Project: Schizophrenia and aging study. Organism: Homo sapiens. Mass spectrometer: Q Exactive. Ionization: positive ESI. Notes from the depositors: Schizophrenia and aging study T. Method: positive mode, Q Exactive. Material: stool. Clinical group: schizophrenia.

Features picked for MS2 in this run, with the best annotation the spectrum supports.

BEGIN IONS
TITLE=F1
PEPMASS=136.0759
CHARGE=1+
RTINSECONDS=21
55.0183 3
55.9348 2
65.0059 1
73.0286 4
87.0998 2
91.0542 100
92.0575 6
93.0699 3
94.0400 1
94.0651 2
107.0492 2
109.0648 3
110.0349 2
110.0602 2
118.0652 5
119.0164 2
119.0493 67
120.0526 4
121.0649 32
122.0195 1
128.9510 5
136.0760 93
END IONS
Composition C8H10NO+; not identified further. Possibly formed in the source. (p = 1.00).
Peak formulas, by exact mass: m/z 91.0542 C7H7+; m/z 118.0652 C8H8N+; m/z 119.0493 C8H7O+; m/z 136.0760 C8H10NO+ (precursor)

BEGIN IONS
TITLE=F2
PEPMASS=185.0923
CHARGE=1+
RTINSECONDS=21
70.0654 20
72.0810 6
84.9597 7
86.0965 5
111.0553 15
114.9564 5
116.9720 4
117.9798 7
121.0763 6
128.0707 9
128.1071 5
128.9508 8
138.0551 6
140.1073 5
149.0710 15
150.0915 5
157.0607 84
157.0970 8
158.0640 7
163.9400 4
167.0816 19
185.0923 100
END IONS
C8H13N2O3+; most likely C8H12N2O3 as [M+H]+. No structure assigned. (p = 0.71).
Peak formulas, by exact mass: m/z 70.0654 C4H8N+; m/z 72.0810 C4H10N+; m/z 86.0965 C5H12N+; m/z 111.0553 C5H7N2O+; m/z 121.0763 C7H9N2+; m/z 128.0707 C6H10NO2+; m/z 138.0551 C7H8NO2+; m/z 149.0710 C8H9N2O+; m/z 157.0607 C6H9N2O3+; m/z 157.0970 C7H13N2O2+; m/z 167.0816 C8H11N2O2+; m/z 185.0923 C8H13N2O3+ (precursor)

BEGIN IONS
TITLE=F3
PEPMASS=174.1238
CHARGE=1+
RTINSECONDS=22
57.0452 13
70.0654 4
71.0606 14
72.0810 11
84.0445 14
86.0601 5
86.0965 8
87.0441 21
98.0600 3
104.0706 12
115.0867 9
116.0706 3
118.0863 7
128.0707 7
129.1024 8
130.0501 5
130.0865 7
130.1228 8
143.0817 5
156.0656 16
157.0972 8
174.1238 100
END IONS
C7H16N3O2+; most likely C7H15N3O2 as [M+H]+. No structure assigned. (p = 0.91).
Peak formulas, by exact mass: m/z 57.0452 C2H5N2+; m/z 70.0654 C4H8N+; m/z 71.0606 C3H7N2+; m/z 72.0810 C4H10N+; m/z 84.0445 C4H6NO+; m/z 86.0601 C4H8NO+; m/z 86.0965 C5H12N+; m/z 87.0441 C4H7O2+; m/z 98.0600 C5H8NO+; m/z 104.0706 C4H10NO2+; m/z 115.0867 C5H11N2O+; m/z 116.0706 C5H10NO2+; m/z 118.0863 C5H12NO2+; m/z 128.0707 C6H10NO2+; m/z 129.1024 C6H13N2O+; m/z 130.0865 C6H12NO2+; m/z 143.0817 C6H11N2O2+; m/z 157.0972 C7H13N2O2+; m/z 174.1238 C7H16N3O2+ (precursor)
Chance of each structure for C7H15N3O2 [M+H]+: CN=C(NC)NCCCC(=O)O (in silico): 21%; other: 79%
